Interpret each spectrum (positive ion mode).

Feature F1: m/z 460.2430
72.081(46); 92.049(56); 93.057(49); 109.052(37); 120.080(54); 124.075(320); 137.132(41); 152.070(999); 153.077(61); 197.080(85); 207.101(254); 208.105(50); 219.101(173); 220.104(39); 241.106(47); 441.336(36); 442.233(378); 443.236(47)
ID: Tentative composition C24H34N3O6+. Elutes at 6.0 min.
Assigned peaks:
  72.081 C4H10N+
  92.049 C6H6N+
  120.080 C8H10N+
  124.075 C7H10NO+
  137.132 C10H17+
  152.070 C8H10NO2+
  197.080 C10H13O4+
  207.101 C12H15O3+
  219.101 C13H15O3+
  241.106 C12H17O5+
  442.233 C24H32N3O5+ (H2O lost)

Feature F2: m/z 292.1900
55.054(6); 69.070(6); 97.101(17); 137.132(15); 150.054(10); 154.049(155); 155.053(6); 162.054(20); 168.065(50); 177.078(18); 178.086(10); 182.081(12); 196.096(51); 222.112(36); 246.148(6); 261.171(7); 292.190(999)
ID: The ion is C17H26NO3+. Elutes at 6.0 min.
Assigned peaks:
  97.101 C7H13+ (C10H13NO3 lost)
  137.132 C10H17+ (C7H9NO3 lost)
  150.054 C8H8NO2+ (C9H18O lost)
  154.049 C7H8NO3+ (C10H18 lost)
  162.054 C9H8NO2+ (C8H18O lost)
  168.065 C8H10NO3+ (C9H16 lost)
  177.078 C10H11NO2+•
  178.086 C10H12NO2+ (C7H14O lost)
  182.081 C9H12NO3+ (C8H14 lost)
  196.096 C10H14NO3+ (C7H12 lost)
  222.112 C12H16NO3+ (C5H10 lost)
  292.190 C17H26NO3+ (precursor)

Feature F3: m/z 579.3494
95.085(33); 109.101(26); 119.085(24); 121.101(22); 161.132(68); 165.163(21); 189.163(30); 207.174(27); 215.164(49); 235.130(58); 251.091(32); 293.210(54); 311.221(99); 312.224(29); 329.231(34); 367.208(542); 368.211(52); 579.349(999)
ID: C30H52NaO9+; most likely C30H52O9 as [M+Na]+. No structure assigned. Elutes at 6.0 min.
Assigned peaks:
  95.085 C7H11+
  109.101 C8H13+
  119.085 C9H11+
  121.101 C9H13+
  161.132 C12H17+
  189.163 C14H21+
  207.174 C14H23O+
  215.164 C12H23O3+
  235.130 C12H20NaO3+
  251.091 C13H15O5+
  293.210 C18H29O3+
  311.221 C18H31O4+
  329.231 C18H33O5+
  367.208 C18H32NaO6+
  579.349 C30H52NaO9+ (precursor)

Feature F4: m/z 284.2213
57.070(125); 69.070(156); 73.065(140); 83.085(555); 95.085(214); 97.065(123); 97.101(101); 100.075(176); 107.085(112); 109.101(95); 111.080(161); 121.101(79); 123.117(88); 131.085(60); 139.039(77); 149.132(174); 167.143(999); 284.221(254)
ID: The ion is C16H30NO3+. Elutes at 6.0 min.
Assigned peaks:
  57.070 C4H9+
  69.070 C5H9+
  73.065 C4H9O+
  83.085 C6H11+
  95.085 C7H11+ (C9H19NO3 lost)
  97.065 C6H9O+ (C10H21NO2 lost)
  97.101 C7H13+ (C9H17NO3 lost)
  100.075 C5H10NO+ (C11H20O2 lost)
  107.085 C8H11+ (C8H19NO3 lost)
  109.101 C8H13+ (C8H17NO3 lost)
  111.080 C7H11O+ (C9H19NO2 lost)
  121.101 C9H13+ (C7H17NO3 lost)
  123.117 C9H15+ (C7H15NO3 lost)
  131.085 C10H11+ (C6H19NO3 lost)
  139.039 C7H7O3+ (C9H23N lost)
  149.132 C11H17+ (C5H13NO3 lost)
  167.143 C11H19O+ (C5H11NO2 lost)
  284.221 C16H30NO3+ (precursor)

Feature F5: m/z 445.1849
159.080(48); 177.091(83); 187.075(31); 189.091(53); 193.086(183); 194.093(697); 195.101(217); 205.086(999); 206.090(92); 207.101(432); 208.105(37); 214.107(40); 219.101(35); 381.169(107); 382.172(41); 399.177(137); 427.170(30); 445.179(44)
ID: The ion is C24H29O8+. Elutes at 6.1 min.
Assigned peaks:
  159.080 C11H11O+
  177.091 C11H13O2+
  189.091 C12H13O2+
  193.086 C11H13O3+
  194.093 C11H14O3+•
  195.101 C11H15O3+
  205.086 C12H13O3+
  207.101 C12H15O3+
  381.169 C23H25O5+ (CH2O2 + H2O lost)

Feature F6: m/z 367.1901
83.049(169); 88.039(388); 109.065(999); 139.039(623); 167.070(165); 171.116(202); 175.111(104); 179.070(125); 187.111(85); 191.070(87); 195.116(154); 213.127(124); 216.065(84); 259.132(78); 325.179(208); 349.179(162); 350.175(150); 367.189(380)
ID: The ion is C23H27O4+. Elutes at 6.0 min.
Assigned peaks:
  83.049 C5H7O+
  109.065 C7H9O+
  139.039 C7H7O3+
  167.070 C9H11O3+
  171.116 C13H15+ (C10H12O4 lost)
  175.111 C12H15O+ (C11H12O3 lost)
  179.070 C10H11O3+ (C13H16O lost)
  187.111 C13H15O+ (C10H12O3 lost)
  191.070 C11H11O3+ (C12H16O lost)
  195.116 C15H15+ (C8H12O4 lost)
  213.127 C15H17O+ (C8H10O3 lost)
  259.132 C16H19O3+ (C7H8O lost)
  325.179 C21H25O3+ (C2H2O lost)
  349.179 C23H25O3+ (H2O lost)
  367.189 C23H27O4+ (precursor)

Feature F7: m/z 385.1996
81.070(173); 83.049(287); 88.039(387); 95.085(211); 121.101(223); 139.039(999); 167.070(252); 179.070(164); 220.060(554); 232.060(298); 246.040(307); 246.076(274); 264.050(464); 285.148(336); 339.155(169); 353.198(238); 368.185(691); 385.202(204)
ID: C23H29O5+; most likely C23H28O5 as [M+H]+. No structure assigned. Elutes at 6.0 min.
Assigned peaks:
  81.070 C6H9+
  83.049 C5H7O+
  95.085 C7H11+
  121.101 C9H13+
  139.039 C7H7O3+
  167.070 C9H11O3+
  179.070 C10H11O3+
  285.148 C18H21O3+ (C5H8O2 lost)
  385.202 C23H29O5+ (precursor)

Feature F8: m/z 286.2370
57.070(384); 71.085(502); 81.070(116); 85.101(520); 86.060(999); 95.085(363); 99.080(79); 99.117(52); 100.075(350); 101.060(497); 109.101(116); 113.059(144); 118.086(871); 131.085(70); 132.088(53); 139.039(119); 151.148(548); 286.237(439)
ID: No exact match. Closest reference: Val-C9:0, CCCCCCCCC(=O)NC(C(=O)O)C(C)C ([M+H]+ 258.2064), shifted by +28.0313 (+C2H4). Formula C16H31NO3, [M+H]+. The formula is firmer than the structure. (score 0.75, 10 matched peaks). Elutes at 6.0 min.
Assigned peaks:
  57.070 C4H9+
  71.085 C5H11+
  81.070 C6H9+
  85.101 C6H13+
  86.060 C4H8NO+
  95.085 C7H11+ (C9H21NO3 lost)
  99.117 C7H15+ (C9H17NO3 lost)
  100.075 C5H10NO+ (C11H22O2 lost)
  101.060 C5H9O2+ (C11H23NO lost)
  109.101 C8H13+ (C8H19NO3 lost)
  118.086 C5H12NO2+ (C11H20O lost)
  151.148 C11H19+ (C5H13NO3 lost)
  286.237 C16H32NO3+ (precursor)

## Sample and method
Source given for the study: Alternaria
MS platform: Q Exactive
Sample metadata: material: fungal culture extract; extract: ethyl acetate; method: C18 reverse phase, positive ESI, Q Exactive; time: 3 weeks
Data set: Chemical and Genetic Fungal Diversity
Repository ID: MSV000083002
